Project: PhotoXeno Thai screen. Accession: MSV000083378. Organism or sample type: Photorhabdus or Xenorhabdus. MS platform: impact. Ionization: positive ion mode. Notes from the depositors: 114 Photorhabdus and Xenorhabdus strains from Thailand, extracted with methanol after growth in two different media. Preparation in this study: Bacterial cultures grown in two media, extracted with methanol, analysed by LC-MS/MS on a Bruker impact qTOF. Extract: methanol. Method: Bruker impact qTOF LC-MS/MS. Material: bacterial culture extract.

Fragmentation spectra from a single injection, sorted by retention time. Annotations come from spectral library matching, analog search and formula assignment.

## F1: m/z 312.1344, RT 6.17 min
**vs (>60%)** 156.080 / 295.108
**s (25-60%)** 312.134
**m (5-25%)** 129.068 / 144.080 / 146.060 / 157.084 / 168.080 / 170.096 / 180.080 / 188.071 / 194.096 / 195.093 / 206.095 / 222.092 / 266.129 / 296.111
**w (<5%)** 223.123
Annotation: The ion is C17H18N3O3+.
Annotated peaks: 312.134 C17H18N3O3+ (precursor) | 295.108 C17H15N2O3+ (NH3 lost) | 266.129 C16H16N3O+ (CH2O2 lost) | 223.123 C15H15N2+ (C2H3NO3 lost) | 222.092 C15H12NO+ (C2H6N2O2 lost) | 206.095 C15H12N+ | 194.096 C14H12N+ | 188.071 C11H10NO2+ | 180.080 C13H10N+ | 170.096 C12H12N+ | 168.080 C12H10N+ | 156.080 C11H10N+ | 146.060 C9H8NO+ | 144.080 C10H10N+ | 129.068 C10H9+

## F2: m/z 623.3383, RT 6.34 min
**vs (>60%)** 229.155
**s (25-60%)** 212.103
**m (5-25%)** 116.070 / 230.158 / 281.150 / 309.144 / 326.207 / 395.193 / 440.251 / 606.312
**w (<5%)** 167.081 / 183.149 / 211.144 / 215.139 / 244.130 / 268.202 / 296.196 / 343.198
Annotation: Likely formula C29H46N6O9 ([M+H]+, ion C29H47N6O9+).
Annotated peaks: 606.312 C29H44N5O9+ (NH3 lost) | 395.193 C18H27N4O6+ | 215.139 C10H19N2O3+ | 212.103 C9H14N3O3+ | 183.149 C10H19N2O+ | 167.081 C8H11N2O2+ | 116.070 C5H10NO2+

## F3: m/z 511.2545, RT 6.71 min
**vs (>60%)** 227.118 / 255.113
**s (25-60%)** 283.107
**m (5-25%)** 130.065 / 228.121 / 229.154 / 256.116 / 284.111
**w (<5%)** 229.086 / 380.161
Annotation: Likely formula C27H34N4O6 ([M+H]+, ion C27H35N4O6+).
Annotated peaks: 283.107 C16H15N2O3+ | 229.154 C11H21N2O3+ | 227.118 C14H15N2O+ | 130.065 C9H8N+

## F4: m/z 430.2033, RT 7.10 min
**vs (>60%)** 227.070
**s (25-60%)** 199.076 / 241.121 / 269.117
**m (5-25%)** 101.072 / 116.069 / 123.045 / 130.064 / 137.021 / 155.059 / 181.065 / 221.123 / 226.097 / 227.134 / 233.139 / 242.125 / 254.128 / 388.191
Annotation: Unassigned.

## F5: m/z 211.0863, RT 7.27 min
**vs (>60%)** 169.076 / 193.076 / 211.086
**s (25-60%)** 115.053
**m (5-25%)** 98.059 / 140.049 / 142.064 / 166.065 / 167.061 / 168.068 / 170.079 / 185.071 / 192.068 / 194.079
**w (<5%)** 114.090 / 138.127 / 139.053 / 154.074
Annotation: Tentative: 1-acetyl beta carboline (C13H10N2O, [M+H]+), CC(=O)c1nccc2c1[nH]c1ccccc12, or a close isomer.
Annotated peaks: 211.086 C13H11N2O+ (precursor) | 193.076 C13H9N2+ (H2O lost) | 185.071 C11H9N2O+ (C2H2 lost) | 169.076 C11H9N2+ (C2H2O lost) | 167.061 C11H7N2+ (C2H4O lost) | 166.065 C12H8N+ (CH3NO lost)

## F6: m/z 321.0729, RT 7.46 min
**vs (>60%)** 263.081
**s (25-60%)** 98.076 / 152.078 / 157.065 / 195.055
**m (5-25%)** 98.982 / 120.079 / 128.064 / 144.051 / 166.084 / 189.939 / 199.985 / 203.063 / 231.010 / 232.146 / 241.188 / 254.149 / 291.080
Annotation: Unknown.

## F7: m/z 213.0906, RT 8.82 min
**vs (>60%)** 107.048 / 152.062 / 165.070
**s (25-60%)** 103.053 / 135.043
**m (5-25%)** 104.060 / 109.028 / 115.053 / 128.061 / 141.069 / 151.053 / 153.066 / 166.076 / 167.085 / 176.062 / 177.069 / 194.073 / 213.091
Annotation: The ion is C14H13O2+.
Annotated peaks: 213.091 C14H13O2+ (precursor) | 177.069 C14H9+ (2 H2O lost) | 167.085 C13H11+ (CH2O2 lost) | 165.070 C13H9+ (CH4O2 lost) | 151.053 C12H7+ (C2H6O2 lost) | 141.069 C11H9+ (C3H4O2 lost) | 135.043 C8H7O2+ (C6H6 lost) | 115.053 C9H7+ (C5H6O2 lost) | 109.028 C6H5O2+ | 107.048 C7H7O+ | 103.053 C8H7+

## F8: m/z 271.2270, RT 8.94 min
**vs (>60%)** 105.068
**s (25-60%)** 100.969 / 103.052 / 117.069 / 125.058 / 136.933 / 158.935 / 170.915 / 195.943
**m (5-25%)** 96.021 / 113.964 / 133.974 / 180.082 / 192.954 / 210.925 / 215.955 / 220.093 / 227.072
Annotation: No annotation.

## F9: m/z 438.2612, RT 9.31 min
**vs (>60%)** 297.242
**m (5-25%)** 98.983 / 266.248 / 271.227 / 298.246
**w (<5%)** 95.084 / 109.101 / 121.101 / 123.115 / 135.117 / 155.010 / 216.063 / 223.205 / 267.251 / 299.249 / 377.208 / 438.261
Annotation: Level 3: LPE 15:1 | C20H40NO7P | [M+H]+.
Annotated peaks: 438.261 C20H41NO7P+ (precursor) | 297.242 C18H33O3+ | 271.227 C16H31O3+ | 266.248 C17H32NO+ | 155.010 C3H8O5P+ | 98.983 H4O4P+

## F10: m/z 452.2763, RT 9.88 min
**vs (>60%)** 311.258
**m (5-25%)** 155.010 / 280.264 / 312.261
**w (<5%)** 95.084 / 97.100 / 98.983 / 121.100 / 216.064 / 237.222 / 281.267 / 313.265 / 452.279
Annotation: Fragments are those of a lysophosphatidylethanolamine. Mass fits LPE 16:1, C21H42NO7P, as [M+H]+.
Annotated peaks: 452.279 C21H43NO7P+ (precursor) | 311.258 C19H35O3+ | 280.264 C18H34NO+ | 155.010 C3H8O5P+

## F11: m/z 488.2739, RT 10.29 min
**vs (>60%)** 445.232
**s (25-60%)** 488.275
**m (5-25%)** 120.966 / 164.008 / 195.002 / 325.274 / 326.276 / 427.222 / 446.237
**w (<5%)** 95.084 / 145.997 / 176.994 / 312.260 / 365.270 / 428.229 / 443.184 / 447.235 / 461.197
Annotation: Likely formula C22H44NO7P ([M+Na]+, ion C22H44NNaO7P+). Class: Glycerophospholipids.
Annotated peaks: 488.275 C22H44NNaO7P+ (precursor) | 445.232 C20H39NaO7P+ (C2H5N lost) | 427.222 C20H37NaO6P+ (C2H7NO lost) | 325.274 C20H37O3+ | 120.966 C2H2O4P+

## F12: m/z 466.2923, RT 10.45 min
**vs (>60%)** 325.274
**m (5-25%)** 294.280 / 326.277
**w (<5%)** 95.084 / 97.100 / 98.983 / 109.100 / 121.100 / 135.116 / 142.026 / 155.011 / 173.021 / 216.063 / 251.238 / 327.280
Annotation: Fragments are those of a lysophosphatidylethanolamine. Mass fits LPE 17:1, C22H44NO7P, as [M+H]+.
Annotated peaks: 325.274 C20H37O3+ | 294.280 C19H36NO+

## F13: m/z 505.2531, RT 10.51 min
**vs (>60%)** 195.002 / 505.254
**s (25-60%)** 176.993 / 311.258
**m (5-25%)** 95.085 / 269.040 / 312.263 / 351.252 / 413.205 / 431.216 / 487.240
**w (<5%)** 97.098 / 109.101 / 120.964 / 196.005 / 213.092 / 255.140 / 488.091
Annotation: [M+Na]+ of LPG 16:1, C22H43O9P.
Annotated peaks: 505.254 C22H43NaO9P+ (precursor) | 487.240 C22H41NaO8P+ (H2O lost) | 311.258 C19H35O3+ | 213.092 C14H13O2+ | 109.101 C8H13+ | 95.085 C7H11+

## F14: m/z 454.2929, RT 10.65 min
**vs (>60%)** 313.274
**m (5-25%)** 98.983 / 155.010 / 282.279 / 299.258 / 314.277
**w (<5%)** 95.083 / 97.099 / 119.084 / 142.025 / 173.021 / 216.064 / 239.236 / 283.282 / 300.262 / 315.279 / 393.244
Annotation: Level 3: C21H44NO7P | [M+H]+ | LPE 16:0 or isomer.
Annotated peaks: 313.274 C19H37O3+ | 282.279 C18H36NO+ | 239.236 C16H31O+ | 142.025 C2H9NO4P+ | 95.083 C7H11+

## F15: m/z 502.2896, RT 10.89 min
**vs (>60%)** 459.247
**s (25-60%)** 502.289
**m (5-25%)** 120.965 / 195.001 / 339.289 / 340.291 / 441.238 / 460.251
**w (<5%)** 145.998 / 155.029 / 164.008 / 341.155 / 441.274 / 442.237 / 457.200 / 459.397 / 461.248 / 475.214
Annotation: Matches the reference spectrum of LPE 18:1: C23H46NO7P, ion [M+Na]+. Double-bond position and branching are not determined.
Annotated peaks: 502.289 C23H46NNaO7P+ (precursor) | 459.247 C21H41NaO7P+ (C2H5N lost) | 441.238 C21H39NaO6P+ (C2H7NO lost) | 195.001 C3H9NaO6P+

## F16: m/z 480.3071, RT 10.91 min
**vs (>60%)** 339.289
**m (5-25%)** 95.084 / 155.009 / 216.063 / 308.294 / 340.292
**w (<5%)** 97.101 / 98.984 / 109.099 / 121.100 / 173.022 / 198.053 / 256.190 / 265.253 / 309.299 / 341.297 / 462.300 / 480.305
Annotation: lysophosphatidylethanolamine; LPE 18:1; C23H46NO7P; [M+H]+.
Annotated peaks: 480.305 C23H47NO7P+ (precursor) | 339.289 C21H39O3+ | 308.294 C20H38NO+ | 155.009 C3H8O5P+ | 97.101 C7H13+ | 95.084 C7H11+

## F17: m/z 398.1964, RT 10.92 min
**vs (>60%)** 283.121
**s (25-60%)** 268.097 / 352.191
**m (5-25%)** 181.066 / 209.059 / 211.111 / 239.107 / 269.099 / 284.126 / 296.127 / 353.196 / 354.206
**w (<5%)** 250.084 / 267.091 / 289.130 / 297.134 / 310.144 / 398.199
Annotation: Likely formula C23H27NO5 ([M+H]+, ion C23H28NO5+).
Annotated peaks: 354.206 C22H28NO3+ (CO2 lost) | 352.191 C22H26NO3+ (CH2O2 lost) | 296.127 C18H18NO3+ | 268.097 C16H14NO3+ | 239.107 C16H15O2+ | 211.111 C15H15O+ | 209.059 C14H9O2+

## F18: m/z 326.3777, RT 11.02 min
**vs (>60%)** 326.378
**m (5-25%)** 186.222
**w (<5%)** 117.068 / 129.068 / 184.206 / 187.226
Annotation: [M]+ of C22H48N: Didecyl-dimethylammonium, CCCCCCCCCC[N+](C)(C)CCCCCCCCCC, or an isomer much like it.
Structure candidates for C22H48N [M]+, most likely first: Didecyl-dimethylammonium, CCCCCCCCCC[N+](C)(C)CCCCCCCCCC (0.96) | not listed (0.04)
Annotated peaks: 326.378 C22H48N+ (precursor) | 186.222 C12H28N+ | 184.206 C12H26N+

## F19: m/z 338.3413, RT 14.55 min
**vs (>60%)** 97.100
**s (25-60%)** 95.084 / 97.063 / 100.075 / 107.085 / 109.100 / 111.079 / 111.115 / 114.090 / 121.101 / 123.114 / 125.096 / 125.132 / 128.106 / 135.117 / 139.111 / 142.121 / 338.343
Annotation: Tentative: FA 22:1 amide (C22H43NO, [M+H]+).
Annotated peaks: 338.343 C22H44NO+ (precursor) | 142.121 C8H16NO+ | 139.111 C9H15O+ | 135.117 C10H15+ | 128.106 C7H14NO+ | 125.096 C8H13O+ | 123.114 C9H15+ | 121.101 C9H13+ | 114.090 C6H12NO+ | 111.115 C8H15+ | 109.100 C8H13+ | 107.085 C8H11+ | 100.075 C5H10NO+ | 97.100 C7H13+ | 95.084 C7H11+
